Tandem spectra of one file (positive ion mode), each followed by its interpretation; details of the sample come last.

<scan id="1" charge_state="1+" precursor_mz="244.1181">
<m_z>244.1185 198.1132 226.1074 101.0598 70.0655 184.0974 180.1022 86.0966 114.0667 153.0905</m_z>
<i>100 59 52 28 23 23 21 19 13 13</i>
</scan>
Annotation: Ion formula C11H18NO5+; adduct and structure open. (p = 0.99). It comes off at 1.2 min.
Annotated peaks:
70.0655: C4H8N+ (C7H10O5 lost)
86.0966: C5H12N+ (C6H6O5 lost)
101.0598: C5H9O2+ (C6H9NO3 lost)
153.0905: C9H13O2+ (C2H5NO3 lost)
180.1022: C10H14NO2+ (CH2O2 + H2O lost)
184.0974: C9H14NO3+ (C2H4O2 lost)
198.1132: C10H16NO3+ (CH2O2 lost)
226.1074: C11H16NO4+ (H2O lost)
244.1185: C11H18NO5+ (precursor)

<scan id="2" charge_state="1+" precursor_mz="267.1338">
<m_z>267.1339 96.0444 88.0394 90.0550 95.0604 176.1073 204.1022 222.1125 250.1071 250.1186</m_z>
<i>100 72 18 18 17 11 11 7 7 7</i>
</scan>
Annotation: Ion formula C13H19N2O4+; adduct and structure open. (p = 0.96). It comes off at 1.3 min.
Annotated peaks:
88.0394: C3H6NO2+ (C10H13NO2 lost)
90.0550: C3H8NO2+ (C10H11NO2 lost)
95.0604: C5H7N2+ (C8H12O4 lost)
96.0444: C5H6NO+ (C8H13NO3 lost)
176.1073: C11H14NO+ (C2H5NO3 lost)
204.1022: C12H14NO2+ (CH5NO2 lost)
222.1125: C12H16NO3+ (CH3NO lost)
250.1071: C13H16NO4+ (NH3 lost)
267.1339: C13H19N2O4+ (precursor)

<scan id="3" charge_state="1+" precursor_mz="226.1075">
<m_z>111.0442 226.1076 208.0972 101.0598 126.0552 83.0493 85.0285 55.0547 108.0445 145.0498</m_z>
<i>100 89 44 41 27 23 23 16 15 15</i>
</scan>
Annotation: Ion formula C11H16NO4+; adduct and structure open. (p = 1.00). It comes off at 0.4 min.
Annotated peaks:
55.0547: C4H7+ (C7H9NO4 lost)
83.0493: C5H7O+ (C6H9NO3 lost)
85.0285: C4H5O2+ (C7H11NO2 lost)
101.0598: C5H9O2+ (C6H7NO2 lost)
108.0445: C6H6NO+ (C5H10O3 lost)
111.0442: C6H7O2+ (C5H9NO2 lost)
126.0552: C6H8NO2+ (C5H8O2 lost)
145.0498: C6H9O4+ (C5H7N lost)
208.0972: C11H14NO3+ (H2O lost)
226.1076: C11H16NO4+ (precursor)

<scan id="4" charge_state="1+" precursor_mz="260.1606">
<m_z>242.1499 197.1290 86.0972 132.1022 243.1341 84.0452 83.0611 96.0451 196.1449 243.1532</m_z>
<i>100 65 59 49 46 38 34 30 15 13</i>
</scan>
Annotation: C11H22N3O4+; most likely C11H21N3O4 as [M+H]+. No structure assigned. Likely class: Carboxylic acids and derivatives. (p = 0.97). It comes off at 0.6 min.
Annotated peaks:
83.0611: C4H7N2+ (C7H15NO4 lost)
84.0452: C4H6NO+ (C7H16N2O3 lost)
86.0972: C5H12N+ (C6H10N2O4 lost)
96.0451: C5H6NO+ (C6H16N2O3 lost)
132.1022: C6H14NO2+ (C5H8N2O2 lost)
196.1449: C10H18N3O+ (CH2O2 + H2O lost)
197.1290: C10H17N2O2+ (CH5NO2 lost)
242.1499: C11H20N3O3+ (H2O lost)
243.1341: C11H19N2O4+ (NH3 lost)
Ranked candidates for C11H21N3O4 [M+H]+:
Gln-Ile, CCC(C)C(NC(=O)C(N)CCC(N)=O)C(=O)O: 10%
Gln-Leu, CC(C)CC(NC(=O)C(N)CCC(N)=O)C(=O)O: 6%
not listed: 84%

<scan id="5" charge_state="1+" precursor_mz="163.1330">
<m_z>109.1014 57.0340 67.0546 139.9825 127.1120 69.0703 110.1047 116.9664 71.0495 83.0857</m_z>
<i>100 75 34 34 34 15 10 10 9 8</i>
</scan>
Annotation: C8H19O3+; most likely C8H18O3 as [M+H]+. No structure assigned. (p = 0.98). It comes off at 1.2 min.
Annotated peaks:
57.0340: C3H5O+ (C5H14O2 lost)
67.0546: C5H7+ (C3H12O3 lost)
69.0703: C5H9+ (C3H10O3 lost)
71.0495: C4H7O+ (C4H12O2 lost)
83.0857: C6H11+ (C2H8O3 lost)
109.1014: C8H13+ (3 H2O lost)
127.1120: C8H15O+ (2 H2O lost)

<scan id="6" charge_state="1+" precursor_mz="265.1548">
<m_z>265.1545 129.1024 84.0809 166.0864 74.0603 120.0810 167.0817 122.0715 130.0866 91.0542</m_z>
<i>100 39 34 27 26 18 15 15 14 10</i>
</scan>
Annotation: C14H21N2O3+; most likely C14H20N2O3 as [M+H]+. No structure assigned. (p = 0.84). It comes off at 1.0 min.
Annotated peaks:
74.0603: C3H8NO+ (C11H13NO2 lost)
84.0809: C5H10N+ (C9H11NO3 lost)
91.0542: C7H7+ (C7H14N2O3 lost)
120.0810: C8H10N+ (C6H11NO3 lost)
129.1024: C6H13N2O+ (C8H8O2 lost)
130.0866: C6H12NO2+ (C8H9NO lost)
166.0864: C9H12NO2+ (C5H9NO lost)
167.0817: C8H11N2O2+ (C6H10O lost)
265.1545: C14H21N2O3+ (precursor)

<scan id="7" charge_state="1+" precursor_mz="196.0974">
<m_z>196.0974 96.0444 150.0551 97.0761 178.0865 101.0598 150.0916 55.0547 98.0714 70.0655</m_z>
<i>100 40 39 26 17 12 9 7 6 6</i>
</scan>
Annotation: Ion formula C10H14NO3+; adduct and structure open. (p = 0.99). It comes off at 0.7 min.
Annotated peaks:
55.0547: C4H7+ (C6H7NO3 lost)
70.0655: C4H8N+ (C6H6O3 lost)
96.0444: C5H6NO+ (C5H8O2 lost)
101.0598: C5H9O2+ (C5H5NO lost)
150.0551: C8H8NO2+ (C2H6O lost)
150.0916: C9H12NO+ (CH2O2 lost)
178.0865: C10H12NO2+ (H2O lost)
196.0974: C10H14NO3+ (precursor)

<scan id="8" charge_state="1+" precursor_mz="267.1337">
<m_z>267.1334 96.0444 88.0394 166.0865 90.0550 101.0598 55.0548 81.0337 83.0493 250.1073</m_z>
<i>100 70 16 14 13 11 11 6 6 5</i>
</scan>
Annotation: Ion formula C13H19N2O4+; adduct and structure open. Likely class: Carboxylic acids and derivatives. (p = 0.94). It comes off at 0.7 min.
Annotated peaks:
55.0548: C4H7+
81.0337: C5H5O+ (C8H14N2O3 lost)
83.0493: C5H7O+ (C8H12N2O3 lost)
88.0394: C3H6NO2+ (C10H13NO2 lost)
90.0550: C3H8NO2+ (C10H11NO2 lost)
96.0444: C5H6NO+ (C8H13NO3 lost)
101.0598: C5H9O2+ (C8H10N2O2 lost)
166.0865: C9H12NO2+ (C4H7NO2 lost)
250.1073: C13H16NO4+ (NH3 lost)
267.1334: C13H19N2O4+ (precursor)

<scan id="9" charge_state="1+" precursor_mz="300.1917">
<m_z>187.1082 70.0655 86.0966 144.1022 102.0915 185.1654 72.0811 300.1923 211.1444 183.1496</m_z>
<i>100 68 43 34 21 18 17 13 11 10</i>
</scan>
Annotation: C14H26N3O4+; most likely C14H25N3O4 as [M+H]+. No structure assigned. (p = 0.96). It comes off at 0.8 min.
Annotated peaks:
70.0655: C4H8N+
72.0811: C4H10N+
86.0966: C5H12N+
102.0915: C5H12NO+ (C9H14N2O3 lost)
144.1022: C7H14NO2+ (C7H12N2O2 lost)
183.1496: C10H19N2O+ (C4H7NO3 lost)
185.1654: C10H21N2O+ (C4H5NO3 lost)
187.1082: C8H15N2O3+ (C6H11NO lost)
211.1444: C11H19N2O2+ (C3H7NO2 lost)
300.1923: C14H26N3O4+ (precursor)
Ranked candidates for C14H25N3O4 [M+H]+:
Ile-Pro-Ala, CCC(C)C(N)C(=O)N1CCCC1C(=O)NC(C)C(=O)O: 17%
Leu-Pro-Ala, CC(C)CC(N)C(=O)N1CCCC1C(=O)NC(C)C(=O)O: 3%
not listed: 80%

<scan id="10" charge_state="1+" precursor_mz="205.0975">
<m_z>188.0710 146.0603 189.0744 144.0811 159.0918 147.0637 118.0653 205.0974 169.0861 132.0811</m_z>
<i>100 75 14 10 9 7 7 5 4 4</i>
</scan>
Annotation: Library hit: Tryptophan; C11H12N2O2; [M+H]+; [nH]1cc(CC(N)C(=O)O)c2ccccc12. Ambiguous: O=C(O)CNCc1c[nH]c2ccccc12 fits too. Belongs to Organoheterocyclic compounds > Indoles and derivatives. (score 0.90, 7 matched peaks). It comes off at 1.2 min.
Annotated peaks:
118.0653: C8H8N+ (C3H5NO2 lost)
132.0811: C9H10N+ (C2H3NO2 lost)
144.0811: C10H10N+ (CH3NO2 lost)
146.0603: C9H8NO+ (C2H5NO lost)
159.0918: C10H11N2+ (CH2O2 lost)
188.0710: C11H10NO2+ (NH3 lost)
205.0974: C11H13N2O2+ (precursor)

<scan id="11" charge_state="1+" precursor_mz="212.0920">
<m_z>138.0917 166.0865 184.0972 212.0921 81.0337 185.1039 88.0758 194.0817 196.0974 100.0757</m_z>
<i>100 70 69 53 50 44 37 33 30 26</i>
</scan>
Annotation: C10H14NO4+; most likely C10H13NO4 as [M+H]+. No structure assigned. (p = 0.79). It comes off at 0.8 min.
Annotated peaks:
81.0337: C5H5O+ (C5H9NO3 lost)
88.0758: C4H10NO+ (C6H4O3 lost)
100.0757: C5H10NO+ (C5H4O3 lost)
138.0917: C8H12NO+ (C2H2O3 lost)
166.0865: C9H12NO2+ (CH2O2 lost)
184.0972: C9H14NO3+ (CO lost)
194.0817: C10H12NO3+ (H2O lost)
212.0921: C10H14NO4+ (precursor)

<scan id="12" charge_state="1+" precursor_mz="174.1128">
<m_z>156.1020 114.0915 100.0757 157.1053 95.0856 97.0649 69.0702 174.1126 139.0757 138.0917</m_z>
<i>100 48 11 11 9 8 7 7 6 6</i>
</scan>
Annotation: Ion formula C8H16NO3+; adduct and structure open. May be an in-source fragment. (p = 1.00). It comes off at 1.2 min.
Annotated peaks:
69.0702: C5H9+ (C3H7NO3 lost)
95.0856: C7H11+ (CH5NO3 lost)
97.0649: C6H9O+ (C2H7NO2 lost)
100.0757: C5H10NO+ (C3H6O2 lost)
114.0915: C6H12NO+ (C2H4O2 lost)
138.0917: C8H12NO+ (2 H2O lost)
139.0757: C8H11O2+ (H2O + NH3 lost)
156.1020: C8H14NO2+ (H2O lost)
174.1126: C8H16NO3+ (precursor)

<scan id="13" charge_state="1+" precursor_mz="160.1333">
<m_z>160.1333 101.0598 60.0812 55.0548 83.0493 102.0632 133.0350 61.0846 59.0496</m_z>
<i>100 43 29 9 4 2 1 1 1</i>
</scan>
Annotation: Ion formula C8H18NO2+; adduct and structure open. (p = 1.00). It comes off at 0.3 min.
Annotated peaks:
55.0548: C4H7+ (C4H11NO2 lost)
60.0812: C3H10N+ (C5H8O2 lost)
83.0493: C5H7O+ (C3H11NO lost)
101.0598: C5H9O2+ (C3H9N lost)
160.1333: C8H18NO2+ (precursor)

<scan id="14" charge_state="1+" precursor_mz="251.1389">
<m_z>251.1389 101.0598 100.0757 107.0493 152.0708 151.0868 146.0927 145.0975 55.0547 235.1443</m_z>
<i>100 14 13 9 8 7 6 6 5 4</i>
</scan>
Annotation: Ion formula C13H19N2O3+; adduct and structure open. (p = 0.97). It comes off at 0.6 min.
Annotated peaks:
55.0547: C4H7+ (C9H12N2O3 lost)
100.0757: C5H10NO+ (C8H9NO2 lost)
101.0598: C5H9O2+ (C8H10N2O lost)
107.0493: C7H7O+ (C6H12N2O2 lost)
145.0975: C6H13N2O2+ (C7H6O lost)
151.0868: C8H11N2O+ (C5H8O2 lost)
152.0708: C8H10NO2+ (C5H9NO lost)
251.1389: C13H19N2O3+ (precursor)

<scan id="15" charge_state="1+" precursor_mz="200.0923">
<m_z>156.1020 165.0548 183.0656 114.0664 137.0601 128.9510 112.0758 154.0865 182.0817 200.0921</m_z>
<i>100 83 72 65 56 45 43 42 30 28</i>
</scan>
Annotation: Ion formula C9H14NO4+; adduct and structure open. (p = 0.95). It comes off at 0.9 min.
Annotated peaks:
112.0758: C6H10NO+ (C3H4O3 lost)
137.0601: C8H9O2+ (CH5NO2 lost)
154.0865: C8H12NO2+ (CH2O2 lost)
156.1020: C8H14NO2+ (CO2 lost)
165.0548: C9H9O3+ (H2O + NH3 lost)
182.0817: C9H12NO3+ (H2O lost)
183.0656: C9H11O4+ (NH3 lost)
200.0921: C9H14NO4+ (precursor)

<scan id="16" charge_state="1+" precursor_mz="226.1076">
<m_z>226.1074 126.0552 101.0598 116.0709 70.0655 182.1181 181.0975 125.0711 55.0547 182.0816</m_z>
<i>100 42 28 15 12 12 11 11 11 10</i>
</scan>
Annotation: Ion formula C11H16NO4+; adduct and structure open. (p = 0.98). It comes off at 0.9 min.
Annotated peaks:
55.0547: C4H7+ (C7H9NO4 lost)
70.0655: C4H8N+ (C7H8O4 lost)
101.0598: C5H9O2+ (C6H7NO2 lost)
116.0709: C5H10NO2+ (C6H6O2 lost)
126.0552: C6H8NO2+ (C5H8O2 lost)
182.0816: C9H12NO3+ (C2H4O lost)
182.1181: C10H16NO2+ (CO2 lost)
226.1074: C11H16NO4+ (precursor)

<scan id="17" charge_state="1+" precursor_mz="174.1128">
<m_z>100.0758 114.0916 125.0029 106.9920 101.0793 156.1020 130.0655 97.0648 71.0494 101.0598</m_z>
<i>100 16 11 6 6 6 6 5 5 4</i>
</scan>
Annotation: C8H16NO3+; most likely C8H15NO3 as [M+H]+. No structure assigned. (p = 0.94). It comes off at 1.0 min.
Annotated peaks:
71.0494: C4H7O+ (C4H9NO2 lost)
97.0648: C6H9O+ (C2H7NO2 lost)
100.0758: C5H10NO+ (C3H6O2 lost)
101.0598: C5H9O2+ (C3H7NO lost)
114.0916: C6H12NO+ (C2H4O2 lost)
156.1020: C8H14NO2+ (H2O lost)

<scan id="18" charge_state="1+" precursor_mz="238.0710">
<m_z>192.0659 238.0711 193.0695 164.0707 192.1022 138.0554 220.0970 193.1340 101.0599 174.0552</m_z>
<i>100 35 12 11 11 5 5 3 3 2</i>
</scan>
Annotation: Ion formula C11H12NO5+; adduct and structure open. (p = 0.99). It comes off at 0.7 min.
Annotated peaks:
138.0554: C7H8NO2+ (C4H4O3 lost)
164.0707: C9H10NO2+ (C2H2O3 lost)
192.0659: C10H10NO3+ (CH2O2 lost)
238.0711: C11H12NO5+ (precursor)

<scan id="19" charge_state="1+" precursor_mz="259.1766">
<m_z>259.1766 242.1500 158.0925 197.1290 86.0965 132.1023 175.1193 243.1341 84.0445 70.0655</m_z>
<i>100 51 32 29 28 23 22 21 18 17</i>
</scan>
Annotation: C11H23N4O3+; most likely C11H22N4O3 as [M+H]+. No structure assigned. Likely class: Carboxylic acids and derivatives. (p = 0.89). It comes off at 0.6 min.
Annotated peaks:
70.0655: C4H8N+ (C7H15N3O3 lost)
84.0445: C4H6NO+ (C7H17N3O2 lost)
86.0965: C5H12N+ (C6H11N3O3 lost)
132.1023: C6H14NO2+ (C5H9N3O lost)
158.0925: C6H12N3O2+ (C5H11NO lost)
175.1193: C6H15N4O2+ (C5H8O lost)
197.1290: C10H17N2O2+ (CH6N2O lost)
242.1500: C11H20N3O3+ (NH3 lost)
259.1766: C11H23N4O3+ (precursor)

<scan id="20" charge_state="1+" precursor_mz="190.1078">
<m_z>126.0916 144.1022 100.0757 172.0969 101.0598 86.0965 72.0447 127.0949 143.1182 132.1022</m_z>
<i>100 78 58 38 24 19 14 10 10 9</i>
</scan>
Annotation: Ion formula C8H16NO4+; adduct and structure open. (p = 1.00). It comes off at 0.6 min.
Annotated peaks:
72.0447: C3H6NO+ (C5H10O3 lost)
86.0965: C5H12N+ (C3H4O4 lost)
100.0757: C5H10NO+ (C3H6O3 lost)
101.0598: C5H9O2+ (C3H7NO2 lost)
126.0916: C7H12NO+ (CH2O2 + H2O lost)
132.1022: C6H14NO2+ (C2H2O2 lost)
144.1022: C7H14NO2+ (CH2O2 lost)
172.0969: C8H14NO3+ (H2O lost)

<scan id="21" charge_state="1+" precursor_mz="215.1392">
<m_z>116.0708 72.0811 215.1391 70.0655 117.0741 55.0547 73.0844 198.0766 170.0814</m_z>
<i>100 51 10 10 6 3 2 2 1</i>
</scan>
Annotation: Neutral formula C10H18N2O3 ([M+H]+); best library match Valylproline, SMILES CC(C)C(N)C(=O)N1CCCC1C(=O)O. Compound class: Organic acids and derivatives > Carboxylic acids and derivatives. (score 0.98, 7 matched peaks). It comes off at 0.6 min.
Annotated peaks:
55.0547: C4H7+ (C6H12N2O3 lost)
70.0655: C4H8N+ pyrrolinium (proline/pyrrolidine immonium)
72.0811: C4H10N+ valine immonium
116.0708: C5H10NO2+ (*N1CCCC1C(=O)O)
170.0814: C8H12NO3+ (C2H7N lost)
215.1391: C10H19N2O3+ (precursor)

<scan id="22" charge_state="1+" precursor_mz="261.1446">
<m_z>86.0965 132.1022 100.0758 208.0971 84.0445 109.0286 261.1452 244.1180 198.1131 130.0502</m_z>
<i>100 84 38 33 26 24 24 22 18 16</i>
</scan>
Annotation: Level 3: C11H20N2O5 | [M+H]+ | gamma-Glutamylleucine or isomer | CC(C)CC(N=C(O)CCC(N)C(=O)O)C(=O)O. Compound class: Organic acids and derivatives / Carboxylic acids and derivatives. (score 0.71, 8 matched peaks). It comes off at 1.1 min.
Annotated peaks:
84.0445: C4H6NO+ (C7H15NO4 lost)
86.0965: C5H12N+ (C6H9NO5 lost)
130.0502: C5H8NO3+ (C6H13NO2 lost)
132.1022: C6H14NO2+ (C5H7NO3 lost)
198.1131: C10H16NO3+ (CH5NO2 lost)
244.1180: C11H18NO5+ (NH3 lost)
261.1452: C11H21N2O5+ (precursor)

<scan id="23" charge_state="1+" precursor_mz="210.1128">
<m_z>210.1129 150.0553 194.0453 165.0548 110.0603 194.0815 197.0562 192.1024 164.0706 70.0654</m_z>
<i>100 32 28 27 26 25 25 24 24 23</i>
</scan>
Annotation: Ion formula C11H16NO3+; adduct and structure open. (p = 1.00). It comes off at 1.1 min.
Annotated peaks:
70.0654: C4H8N+ (C7H8O3 lost)
110.0603: C6H8NO+ (C5H8O2 lost)
150.0553: C8H8NO2+ (C3H8O lost)
164.0706: C9H10NO2+ (C2H6O lost)
165.0548: C9H9O3+ (C2H7N lost)
192.1024: C11H14NO2+ (H2O lost)
194.0815: C10H12NO3+ (CH4 lost)
210.1129: C11H16NO3+ (precursor)
Ranked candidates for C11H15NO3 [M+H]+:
p-Lactophenetide, CCOc1ccc(NC(=O)C(C)O)cc1: 18%
not listed: 82%

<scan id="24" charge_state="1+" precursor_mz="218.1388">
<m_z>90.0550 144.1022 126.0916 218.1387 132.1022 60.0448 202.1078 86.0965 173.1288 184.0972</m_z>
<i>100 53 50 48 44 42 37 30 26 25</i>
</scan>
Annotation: Ion formula C10H20NO4+; adduct and structure open. Likely class: Carboxylic acids and derivatives. (p = 1.00). It comes off at 0.6 min.
Annotated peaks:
60.0448: C2H6NO+ (C8H14O3 lost)
86.0965: C5H12N+ (C5H8O4 lost)
90.0550: C3H8NO2+ (C7H12O2 lost)
126.0916: C7H12NO+ (C3H8O3 lost)
132.1022: C6H14NO2+ (C4H6O2 lost)
144.1022: C7H14NO2+ (C3H6O2 lost)
184.0972: C9H14NO3+ (CH6O lost)
202.1078: C9H16NO4+ (CH4 lost)
218.1387: C10H20NO4+ (precursor)

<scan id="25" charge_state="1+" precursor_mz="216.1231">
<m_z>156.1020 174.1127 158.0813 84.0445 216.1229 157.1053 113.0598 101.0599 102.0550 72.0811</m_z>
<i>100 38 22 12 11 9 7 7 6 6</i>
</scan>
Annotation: Ion formula C10H18NO4+; adduct and structure open. Likely class: Carboxylic acids and derivatives. (p = 1.00). It comes off at 1.1 min.
Annotated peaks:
72.0811: C4H10N+ (C6H8O4 lost)
84.0445: C4H6NO+ (C6H12O3 lost)
101.0599: C5H9O2+ (C5H9NO2 lost)
102.0550: C4H8NO2+ (C6H10O2 lost)
113.0598: C6H9O2+ (C4H9NO2 lost)
156.1020: C8H14NO2+ (C2H4O2 lost)
158.0813: C7H12NO3+ (C3H6O lost)
174.1127: C8H16NO3+ (C2H2O lost)
216.1229: C10H18NO4+ (precursor)

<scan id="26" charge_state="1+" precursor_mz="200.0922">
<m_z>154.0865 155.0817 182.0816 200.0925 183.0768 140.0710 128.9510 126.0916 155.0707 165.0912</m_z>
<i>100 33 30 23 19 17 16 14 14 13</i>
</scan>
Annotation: Ion formula C9H14NO4+; adduct and structure open. (p = 0.96). It comes off at 0.7 min.
Annotated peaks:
126.0916: C7H12NO+ (C2H2O3 lost)
140.0710: C7H10NO2+ (C2H4O2 lost)
154.0865: C8H12NO2+ (CH2O2 lost)
155.0707: C8H11O3+ (CH3NO lost)
182.0816: C9H12NO3+ (H2O lost)
200.0925: C9H14NO4+ (precursor)

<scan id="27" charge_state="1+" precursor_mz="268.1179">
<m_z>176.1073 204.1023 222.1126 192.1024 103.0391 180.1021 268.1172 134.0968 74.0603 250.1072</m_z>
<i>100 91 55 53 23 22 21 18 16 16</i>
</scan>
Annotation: Ion formula C13H18NO5+; adduct and structure open. (p = 0.99). It comes off at 1.2 min.
Annotated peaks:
74.0603: C3H8NO+ (C10H10O4 lost)
103.0391: C4H7O3+ (C9H11NO2 lost)
134.0968: C9H12N+ (C4H6O5 lost)
176.1073: C11H14NO+ (C2H4O4 lost)
180.1021: C10H14NO2+ (C3H4O3 lost)
192.1024: C11H14NO2+ (C2H4O3 lost)
204.1023: C12H14NO2+ (CH2O2 + H2O lost)
222.1126: C12H16NO3+ (CH2O2 lost)
250.1072: C13H16NO4+ (H2O lost)
268.1172: C13H18NO5+ (precursor)

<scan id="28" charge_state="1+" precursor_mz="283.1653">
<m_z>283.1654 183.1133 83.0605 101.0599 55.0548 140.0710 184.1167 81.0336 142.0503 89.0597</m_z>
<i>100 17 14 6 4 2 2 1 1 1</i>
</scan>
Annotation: Tentative composition C14H23N2O4+. (p = 0.62). It comes off at 1.0 min.
Annotated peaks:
55.0548: C4H7+
81.0336: C5H5O+
83.0605: C4H7N2+
101.0599: C5H9O2+ (C9H14N2O2 lost)
140.0710: C7H10NO2+ (C7H13NO2 lost)
142.0503: C6H8NO3+ (C8H15NO lost)
183.1133: C9H15N2O2+ (C5H8O2 lost)
283.1654: C14H23N2O4+ (precursor)
Ranked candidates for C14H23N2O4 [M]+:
Cc1n(CCCCC(=O)O)cc[n+]1CCCCC(=O)O (in silico): 16%
not listed: 84%

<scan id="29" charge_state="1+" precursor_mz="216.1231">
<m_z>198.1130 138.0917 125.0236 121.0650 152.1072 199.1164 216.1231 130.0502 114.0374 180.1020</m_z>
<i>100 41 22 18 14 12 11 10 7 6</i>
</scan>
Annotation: C10H18NO4+; most likely C10H17NO4 as [M+H]+. No structure assigned. (p = 0.93). It comes off at 0.7 min.
Annotated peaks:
121.0650: C8H9O+ (C2H9NO3 lost)
130.0502: C5H8NO3+ (C5H10O lost)
138.0917: C8H12NO+ (C2H6O3 lost)
152.1072: C9H14NO+ (CH2O2 + H2O lost)
180.1020: C10H14NO2+ (2 H2O lost)
198.1130: C10H16NO3+ (H2O lost)
216.1231: C10H18NO4+ (precursor)

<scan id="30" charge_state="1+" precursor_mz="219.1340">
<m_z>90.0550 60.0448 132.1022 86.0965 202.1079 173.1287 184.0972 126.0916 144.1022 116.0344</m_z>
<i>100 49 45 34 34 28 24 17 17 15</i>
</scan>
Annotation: C9H19N2O4+; most likely C9H18N2O4 as [M+H]+. No structure assigned. (p = 0.93). It comes off at 0.6 min.
Annotated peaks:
60.0448: C2H6NO+ (C7H13NO3 lost)
86.0965: C5H12N+ (C4H7NO4 lost)
90.0550: C3H8NO2+ (C6H11NO2 lost)
116.0344: C4H6NO3+ (C5H13NO lost)
126.0916: C7H12NO+ (C2H7NO3 lost)
132.1022: C6H14NO2+ (C3H5NO2 lost)
144.1022: C7H14NO2+ (C2H5NO2 lost)
173.1287: C8H17N2O2+ (CH2O2 lost)
184.0972: C9H14NO3+ (H2O + NH3 lost)
202.1079: C9H16NO4+ (NH3 lost)
Ranked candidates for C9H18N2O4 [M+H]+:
Pantothenamide, CC(C)(CO)C(O)C(=O)NCCC(N)=O: 47%
CC(C)(CN)C(O)C(=O)NCCC(=O)O: 4%
not listed: 49%
